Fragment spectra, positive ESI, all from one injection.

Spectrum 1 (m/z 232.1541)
m/z 60.081 8 (C3H10N+) / 85.028 100 (C4H5O2+) / 144.102 2 / 173.081 18 (C8H13O4+) / 232.154 33 (C11H22NO4+ precursor)
ID: Lipid: CAR 4:0 (C11H21NO4, [M+H]+). RT = 33 s

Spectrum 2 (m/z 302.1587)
m/z 60.081 23 (C3H10N+) / 71.049 20 (C4H7O+) / 85.028 100 (C4H5O2+) / 113.060 48 (C6H9O2+) / 123.044 5 (C7H7O2+) / 125.071 5 / 126.055 4 / 127.039 10 (C6H7O3+) / 141.055 10 (C7H9O3+) / 144.102 6 (C7H14NO2+) / 148.004 11 / 159.065 14 (C7H11O4+) / 197.081 28 (C10H13O4+) / 202.107 9 (C9H16NO4+) / 225.076 14 (C11H13O5+) / 243.086 19 (C11H15O6+) / 286.068 3 / 302.159 95 (C14H24NO6+ precursor)
ID: Level 3: CAR 7:2;O2 | C14H23NO6 | [M+H]+. RT = 32 s

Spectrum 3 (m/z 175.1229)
m/z 61.040 4 / 70.065 3 (C4H8N+) / 72.081 5 (C4H10N+) / 81.034 5 / 84.081 11 (C5H10N+) / 86.097 3 (C5H12N+) / 89.964 5 / 94.065 6 (C6H8N+) / 98.060 3 / 128.107 3 / 130.065 17 (C9H8N+) / 130.086 5 / 148.112 36 (C10H14N+) / 156.011 3 / 156.102 4 / 158.096 11 (C11H12N+) / 159.047 5 / 175.123 100 (C11H15N2+ precursor)
ID: Composition C11H15N2+; not identified further. May be an in-source fragment. RT = 39 s

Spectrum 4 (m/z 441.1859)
m/z 70.065 10 (C4H8N+) / 91.054 10 (C7H7+) / 120.081 67 (C8H10N+) / 127.086 11 (C6H11N2O+) / 132.065 58 (C5H10NO3+) / 166.086 33 (C9H12NO2+) / 171.080 12 (C12H11O+) / 198.091 26 (C13H12NO+) / 228.102 11 (C14H14NO2+) / 244.097 11 (C14H14NO3+) / 246.112 11 (C14H16NO3+) / 264.123 56 (C14H18NO4+) / 279.133 25 (C14H19N2O4+) / 357.145 86 (C19H21N2O5+) / 358.148 13 / 405.165 100 (C20H25N2O7+) / 406.169 12 / 423.176 22 (C20H27N2O8+)
ID: Ion C20H29N2O9+, likely [M+H]+ of C20H28N2O9; structure open. Likely class: Carboxylic acids and derivatives. RT = 31 s.
Ranked candidates for C20H28N2O9 [M+H]+: O=C(CNC(Cc1ccccc1)C(=O)N1CC(O)CC1C(=O)O)C(O)C(O)C(O)CO (in silico) 0.19 | other 0.81

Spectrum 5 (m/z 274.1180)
m/z 60.081 2 / 71.049 6 / 84.081 3 / 85.028 9 / 91.054 9 (C7H7+ benzyl/tropylium) / 95.060 3 (C5H7N2+) / 110.071 100 (C5H8N3+ histidine immonium) / 111.074 3 / 113.060 11 / 140.107 3 / 156.077 49 (C6H10N3O2+ from *NC(Cc1cnc[nH]1)C(=O)O) / 167.118 2 / 185.128 2 / 215.091 2 / 228.113 19 (C13H14N3O+) / 256.108 3 (C14H14N3O2+) / 274.118 18 (C14H16N3O3+ precursor)
ID: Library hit: O=C(Cc1ccccc1)NC(Cc1cnc[nH]1)C(=O)O; C14H15N3O3; [M+H]+. RT = 39 s

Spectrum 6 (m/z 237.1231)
m/z 82.065 6 (C5H8N+) / 84.044 6 (C4H6NO+) / 84.081 16 (C5H10N+) / 94.065 14 (C6H8N+) / 120.081 7 (C8H10N+) / 130.050 6 (C5H8NO3+) / 146.096 7 (C10H12N+) / 148.112 100 (C10H14N+) / 149.117 4 / 152.107 5 (C9H14NO+) / 158.096 22 (C11H12N+) / 163.123 5 (C10H15N2+) / 175.123 96 (C11H15N2+) / 176.107 7 (C11H14NO+) / 176.126 6 / 192.102 9 (C11H14NO2+) / 219.113 11 (C12H15N2O2+) / 237.123 16 (C12H17N2O3+ precursor)
ID: Composition C12H17N2O3+; not identified further. RT = 36 s.
Ranked candidates for C12H18N2O4 [M+H-H2O]+: pyrraline, NC(CCCCn1c(C=O)ccc1CO)C(=O)O 0.25 | other 0.75

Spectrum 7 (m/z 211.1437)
m/z 70.065 100 (C4H8N+) / 86.060 52 (C4H8NO+) / 88.076 20 (C4H10NO+) / 98.060 20 (C5H8NO+) / 99.080 8 (C6H11O+) / 112.076 8 (C6H10NO+) / 114.055 24 (C5H8NO2+) / 114.066 24 / 124.076 14 (C7H10NO+) / 136.076 12 (C8H10NO+) / 138.091 9 (C8H12NO+) / 140.070 11 (C7H10NO2+) / 149.107 7 (C9H13N2+) / 152.070 17 (C8H10NO2+) / 166.086 8 (C9H12NO2+) / 168.946 8 / 194.117 9 (C11H16NO2+) / 211.141 46
ID: Composition C11H19N2O2+; not identified further. RT = 32 s.
Ranked candidates for C11H18N2O2 [M+H]+: Cyclo(proline-leucine), CC(C)CC1NC(=O)C2CCCN2C1=O 0.17 | other 0.83

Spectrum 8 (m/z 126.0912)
m/z 55.018 5 (C3H3O+) / 69.034 23 (C4H5O+) / 70.065 4 (C4H8N+) / 80.050 6 (C5H6N+) / 81.034 19 (C5H5O+) / 81.070 5 (C6H9+) / 82.065 3 (C5H8N+) / 84.044 5 (C4H6NO+) / 84.081 6 (C5H10N+) / 84.960 3 / 96.068 6 / 97.028 3 / 97.076 9 / 98.060 34 (C5H8NO+) / 99.044 7 / 108.044 23 / 109.028 19 / 126.091 100 (C7H12NO+ precursor)
ID: Composition C7H12NO+; not identified further. May be an in-source fragment. RT = 37 s

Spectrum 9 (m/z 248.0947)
m/z 70.029 16 / 74.024 9 / 79.054 18 (C6H7+) / 83.049 22 (C5H7O+) / 86.096 61 / 88.039 8 / 95.049 12 (C6H7O+) / 107.049 100 (C7H7O+) / 109.028 13 (C6H5O2+) / 125.060 17 (C7H9O2+) / 132.102 22 / 135.044 55 (C8H7O2+) / 143.016 8 (C6H7O2S+) / 153.055 35 (C8H9O3+) / 171.065 64 (C8H11O4+) / 201.123 33 / 231.068 86 (C10H15O4S+) / 248.094 9 (C10H18NO4S+ precursor)
ID: Composition C10H18NO4S+; not identified further. RT = 37 s

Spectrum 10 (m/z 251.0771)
m/z 84.081 4 / 86.060 8 (C4H8NO+) / 93.070 3 / 114.066 3 / 136.062 18 / 137.046 100 (C5H5N4O+) / 138.049 2 / 148.112 3 / 151.112 2 / 166.086 18 / 180.102 4 / 192.102 2 / 222.113 3 / 233.129 3
ID: Composition C10H11N4O4+; not identified further. RT = 33 s.
Ranked candidates: Inosine, O=c1nc[nH]c2c1ncn2C1OC(CO)C(O)C1O as [M+H-H2O]+ 0.30 | O=c1[nH]cnc2c1ncn2C1OC(CO)=CC1O as [M+H]+ 0.10 | O=c1[nH]cnc2c1ncn2C1C=C(O)C(CO)O1 as [M+H]+ (in silico) 0.04 | other 0.56

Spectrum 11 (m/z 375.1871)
m/z 61.040 68 / 70.029 23 (C3H4NO+) / 84.044 25 (C4H6NO+) / 86.096 21 (C5H12N+) / 87.055 11 (C3H7N2O+) / 114.066 87 (C4H8N3O+) / 115.069 9 / 129.066 31 (C5H9N2O2+) / 132.102 13 (C6H14NO2+) / 133.061 100 (C4H9N2O3+) / 137.060 18 (C8H9O2+) / 164.034 16 (C8H6NO3+) / 182.045 9 (C8H8NO4+) / 198.088 10 (C10H14O4+•) / 198.112 9 (C10H16NO3+) / 216.098 9 (C8H14N3O4+) / 226.082 11 (C9H12N3O4+) / 244.092 42 (C9H14N3O5+)
ID: Ion C15H27N4O7+, likely [M+H]+ of C15H26N4O7; structure open. RT = 42 s

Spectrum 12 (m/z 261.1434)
m/z 61.040 22 / 70.065 11 (C4H8N+) / 76.076 100 (C3H10NO+) / 84.044 56 (C4H6NO+) / 85.028 30 (C4H5O2+) / 86.096 32 (C5H12N+) / 97.065 13 (C6H9O+) / 98.060 74 (C5H8NO+) / 100.076 48 (C5H10NO+) / 122.027 15 / 129.066 17 (C5H9N2O2+) / 130.050 91 (C5H8NO3+) / 132.065 12 (C5H10NO3+) / 132.102 47 (C6H14NO2+) / 144.102 16 (C7H14NO2+) / 147.076 18 (C5H11N2O3+) / 197.128 29 (C10H17N2O2+) / 243.133 17
ID: Ion C11H21N2O5+, likely [M+H]+ of C11H20N2O5; structure open. Likely class: Carboxylic acids and derivatives. RT = 38 s.
Ranked candidates for C11H20N2O5 [M+H]+: 5-amino-2-(3-hydroxyhexanoylamino)-5-oxopentanoic acid, CCCC(O)CC(=O)NC(CCC(N)=O)C(=O)O (in silico) 0.13 | other 0.87

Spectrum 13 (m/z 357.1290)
m/z 69.034 2 / 85.028 12 (C4H5O2+) / 97.028 2 / 114.066 2 / 120.044 100 (C7H6NO+) / 121.048 3 / 129.102 3 / 134.060 6 (C8H8NO+) / 138.055 2 / 162.055 6 (C9H8NO2+) / 180.102 2 / 181.047 2 / 181.072 4 / 195.076 30 (C9H11N2O3+) / 198.055 7 (C12H8NO2+) / 237.087 2 / 273.087 2
ID: Ion C15H21N2O8+, likely [M+H]+ of C15H20N2O8; structure open. Likely class: Carboxylic acids and derivatives. RT = 35 s.
Ranked candidates for C15H20N2O8 [M+H]+: O=C(O)CNC(=O)c1ccccc1NC1OC(CO)C(O)C(O)C1O (in silico) 0.13 | O=C(O)CNC(=O)c1ccc(NC2OC(CO)C(O)C(O)C2O)cc1 (in silico) 0.03 | other 0.84

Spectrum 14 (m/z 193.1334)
m/z 61.040 3 / 70.065 2 (C4H8N+) / 75.026 3 / 89.964 2 / 118.086 3 / 133.101 2 (C10H13+) / 135.044 2 / 146.060 2 / 148.075 2 (C9H10NO+) / 149.107 5 (C9H13N2+) / 149.996 2 / 150.091 4 (C9H12NO+) / 164.107 10 (C10H14NO+) / 166.086 2 / 175.087 2 / 175.123 11 (C11H15N2+) / 176.107 3 (C11H14NO+) / 193.133 100 (C11H17N2O+ precursor)
ID: Ion C11H17N2O+, likely [M+H]+ of C11H16N2O; structure open. RT = 46 s

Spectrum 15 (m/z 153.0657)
m/z 59.050 1 (C3H7O+) / 66.034 1 (C4H4N+) / 79.054 1 (C6H7+) / 81.034 1 (C5H5O+) / 96.044 1 (C5H6NO+) / 107.049 2 / 107.060 1 (C6H7N2+) / 109.076 11 (C6H9N2+) / 110.060 4 (C6H8NO+) / 122.024 1 (C6H4NO2+) / 125.071 20 (C6H9N2O+) / 126.055 3 (C6H8NO2+) / 126.074 1 / 134.060 1 / 135.055 1 (C7H7N2O+) / 136.039 2 (C7H6NO2+) / 136.075 1 / 153.066 100 (C7H9N2O2+ precursor)
ID: Ion C7H9N2O2+, likely [M+H]+ of C7H8N2O2; structure open. RT = 36 s

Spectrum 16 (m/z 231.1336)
m/z 57.070 12 (C4H9+) / 72.081 19 (C4H10N+) / 83.060 12 (C4H7N2+) / 84.044 23 (C4H6NO+) / 85.028 12 (C4H5O2+) / 85.065 9 (C5H9O+) / 86.096 26 (C5H12N+) / 101.071 7 (C4H9N2O+) / 102.091 9 (C5H12NO+) / 107.049 14 (C7H7O+) / 118.086 37 (C5H12NO2+) / 125.107 12 (C7H13N2+) / 126.091 24 (C7H12NO+) / 129.066 33 (C5H9N2O2+) / 130.050 100 (C5H8NO3+) / 135.044 6 (C8H7O2+) / 147.076 40 (C5H11N2O3+) / 185.128 25 (C9H17N2O2+)
ID: Ion C10H19N2O4+, likely [M+H]+ of C10H18N2O4; structure open. Likely class: Carboxylic acids and derivatives. RT = 47 s.
Ranked candidates for C10H18N2O4 [M+H]+: valerylglutamine, CCCCC(=O)NC(CCC(N)=O)C(=O)O 0.21 | isovalerylglutamine, CC(C)CC(=O)NC(CCC(N)=O)C(=O)O 0.06 | other 0.73

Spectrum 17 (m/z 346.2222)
m/z 60.081 9 (C3H10N+) / 81.070 8 (C6H9+) / 84.081 6 (C5H10N+) / 85.028 86 (C4H5O2+) / 93.070 5 (C7H9+) / 114.066 18 / 118.086 14 (C5H12NO2+) / 120.081 8 (C8H10N+) / 121.101 21 (C9H13+) / 139.112 17 (C9H15O+) / 152.071 7 (C8H10NO2+) / 166.086 6 (C9H12NO2+) / 167.107 9 (C10H15O2+) / 170.081 5 (C8H12NO3+) / 185.118 8 (C10H17O3+) / 269.137 10 (C14H21O5+) / 281.143 5 / 346.222 100 (C17H32NO6+ precursor)
ID: Level 3: CAR 10:1;O2 | C17H31NO6 | [M+H]+. The places of the oxygens and of any double bond are not determined. RT = 34 s

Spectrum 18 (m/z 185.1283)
m/z 98.060 9 (C5H8NO+) / 100.076 7 (C5H10NO+) / 124.076 2 / 125.023 4 / 125.107 25 (C7H13N2+) / 126.091 100 (C7H12NO+) / 127.095 4 / 143.118 12 (C7H15N2O+) / 166.086 6 / 185.128 16 (C9H17N2O2+ precursor)
ID: Composition C9H17N2O2+; not identified further. RT = 35 s

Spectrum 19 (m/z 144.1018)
m/z 55.018 2 (C3H3O+) / 57.034 2 (C3H5O+) / 58.066 2 (C3H8N+) / 69.034 5 (C4H5O+) / 71.049 5 (C4H7O+) / 81.034 2 (C5H5O+) / 84.044 1 (C4H6NO+) / 84.081 2 (C5H10N+) / 84.960 3 / 85.028 14 (C4H5O2+) / 97.028 2 / 98.060 9 (C5H8NO+) / 98.096 11 (C6H12N+) / 99.044 17 (C5H7O2+) / 126.055 2 / 126.091 3 (C7H12NO+) / 127.039 4 / 144.102 100 (C7H14NO2+ precursor)
ID: Composition C7H14NO2+; not identified further. RT = 46 s

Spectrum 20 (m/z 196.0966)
m/z 70.065 2 / 111.044 4 / 120.044 13 (C7H6NO+) / 121.028 100 (C7H5O2+) / 122.032 4 / 153.055 3 / 178.086 2 / 196.097 60 (C10H14NO3+ precursor)
ID: Composition C10H14NO3+; not identified further. Likely class: Benzene and substituted derivatives. RT = 43 s

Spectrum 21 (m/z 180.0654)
m/z 69.034 3 / 85.028 12 (C4H5O2+) / 95.049 3 / 97.028 4 (C5H5O2+) / 105.033 100 (C7H5O+) / 106.037 3 / 127.039 8 (C6H7O3+) / 145.049 4
ID: Composition C9H10NO3+; not identified further. Likely class: Benzene and substituted derivatives. RT = 39 s

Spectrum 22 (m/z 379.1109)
m/z 85.029 4 (C4H5O2+) / 114.066 7 / 127.039 4 / 143.032 11 (C4H8NaO4+) / 167.107 4 / 184.037 3 / 186.149 5 / 195.112 7 (C10H15N2O2+) / 195.149 4 (C11H19N2O+) / 196.097 5 (C10H14NO3+) / 203.023 3 / 203.081 3 / 203.117 40 (C12H15N2O+) / 217.058 4 (C9H10N2NaO3+) / 259.069 100 (C11H12N2NaO4+) / 260.072 6 / 343.092 4 / 379.111 24 (C15H20N2NaO8+ precursor)
ID: Ion C15H20N2NaO8+, likely [M+Na]+ of C15H20N2O8; structure open. RT = 40 s

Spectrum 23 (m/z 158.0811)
m/z 55.055 36 (C4H7+) / 57.034 3 / 61.040 4 / 70.065 6 (C4H8N+) / 83.049 100 (C5H7O+) / 84.052 3 / 93.070 5 / 97.065 7 (C6H9O+) / 98.060 6 (C5H8NO+) / 111.081 3 / 112.076 19 (C6H10NO+) / 114.066 22 / 116.070 4 / 135.008 3 / 139.075 3 / 140.070 4 / 140.107 4 / 158.081 6 (C7H12NO3+ precursor)
ID: Ion C7H12NO3+, likely [M+H]+ of C7H11NO3; structure open. RT = 45 s.
Ranked candidates for C7H11NO3 [M+H]+: Tiglylglycine, CC=C(C)C(=O)NCC(=O)O 0.18 | CC(C)=CC(=O)NCC(=O)O 0.07 | other 0.75

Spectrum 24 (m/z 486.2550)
m/z 72.081 2 / 84.045 9 (C4H6NO+) / 84.081 49 (C5H10N+) / 114.066 5 (C4H8N3O+) / 127.039 2 / 129.102 100 (C6H13N2O+) / 130.087 2 / 148.111 3 / 175.123 9 (C11H15N2+) / 229.155 3 / 240.134 6 (C11H18N3O3+) / 246.182 3 / 311.115 4 / 387.187 3 / 486.257 25 (C21H36N5O8+ precursor)
ID: Composition C21H36N5O8+; not identified further. RT = 42 s

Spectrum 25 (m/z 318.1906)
m/z 60.081 18 (C3H10N+) / 69.070 24 (C5H9+) / 71.049 14 (C4H7O+) / 85.028 32 (C4H5O2+) / 95.060 14 / 96.081 11 (C6H10N+) / 97.065 23 (C6H9O+) / 100.076 9 (C5H10NO+) / 115.075 41 (C6H11O2+) / 139.075 13 (C8H11O2+) / 143.034 17 (C6H7O4+) / 156.077 13 / 157.086 22 (C8H13O3+) / 173.092 17 / 190.097 39 / 201.123 12 / 238.119 21 / 318.191 100 (C15H28NO6+ precursor)
ID: CAR 8:1;O2, C15H27NO6, [M+H]+; acylcarnitine by its class-specific fragments. RT = 32 s

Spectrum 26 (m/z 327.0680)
m/z 85.028 4 (C4H5O2+) / 114.066 7 / 115.075 8 (C6H11O2+) / 118.086 4 / 120.081 6 / 132.081 4 / 147.047 7 / 150.055 8 / 151.037 100 (C6H8NaO3+) / 166.086 4 / 194.067 19 / 194.104 23 / 195.107 5 / 199.021 8 (C6H8NaO6+) / 264.123 5 / 292.117 9 / 310.128 11 / 327.068 19 (C12H16NaO9+ precursor)
ID: Ion C12H16NaO9+, likely [M+Na]+ of C12H16O9; structure open. Likely class: Organooxygen compounds. RT = 34 s.
Ranked candidates for C12H16O9 [M+Na]+: CC1=C(OC2OC(C(=O)O)C(O)C(O)C2O)C(=O)C(C)O1 (in silico) 0.11 | other 0.89

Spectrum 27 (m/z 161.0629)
m/z 55.055 100 (C4H7+) / 59.050 18 (C3H7O+) / 61.011 51 (C2H5S+) / 61.040 9 / 72.081 55 / 83.049 36 (C5H7O+) / 97.028 9 (C5H5O2+) / 98.060 7 / 100.076 58 / 101.060 74 (C5H9O2+) / 105.033 9 / 114.091 8 / 115.087 6 / 118.086 12 / 132.969 17 / 142.086 11 / 144.065 7 / 150.980 10
ID: Composition C7H13O2S+; not identified further. This ion alone may not settle the call. RT = 37 s

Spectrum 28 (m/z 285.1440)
m/z 84.044 53 (C4H6NO+) / 93.070 27 (C7H9+) / 97.065 65 (C6H9O+) / 101.071 25 (C4H9N2O+) / 110.071 22 / 111.080 75 (C7H11O+) / 114.066 25 / 114.091 26 (C6H12NO+) / 129.066 46 (C5H9N2O2+) / 130.050 100 (C5H8NO3+) / 139.075 43 (C8H11O2+) / 141.102 20 (C7H13N2O+) / 147.076 34 (C5H11N2O3+) / 156.077 39 / 156.102 67 (C8H14NO2+) / 211.108 21 (C10H15N2O3+) / 240.122 27 (C12H18NO4+) / 285.146 31 (C13H21N2O5+ precursor)
ID: Best ion formula, uncertain: C13H21N2O5+. RT = 41 s

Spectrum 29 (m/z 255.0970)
m/z 81.034 14 (C5H5O+) / 81.070 4 (C6H9+) / 83.060 3 (C4H7N2+) / 84.044 47 (C4H6NO+) / 84.081 2 / 85.028 7 (C4H5O2+) / 101.071 9 (C4H9N2O+) / 109.028 52 (C6H5O2+) / 109.065 9 (C7H9O+) / 126.055 18 (C6H8NO2+) / 129.066 10 (C5H9N2O2+) / 130.050 100 (C5H8NO3+) / 131.053 2 / 147.076 5 (C5H11N2O3+) / 237.087 2 / 238.070 4 (C11H12NO5+)
ID: Level 3: related to the [M+H]+ ion of a known compound, CC=CC=CC(=O)NC(CCC(N)=O)C(=O)O, with +O -H2 (+13.9793 Da). 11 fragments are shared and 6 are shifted. Likely C11H14N2O5, observed as [M+H]+. Probably CH2 oxidized to a carbonyl; the site is not known. The link is tentative. RT = 33 s

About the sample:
Organism or sample type: Homo sapiens
MS platform: Q Exactive
Study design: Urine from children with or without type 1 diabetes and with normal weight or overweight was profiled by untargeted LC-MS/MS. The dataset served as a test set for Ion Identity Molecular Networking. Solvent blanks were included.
Sample: material: urine; clinical group: type 1 diabetes, overweight; method: C18 RP-UHPLC, positive mode, Q Exactive
Study: IIN - Seed Urine Data
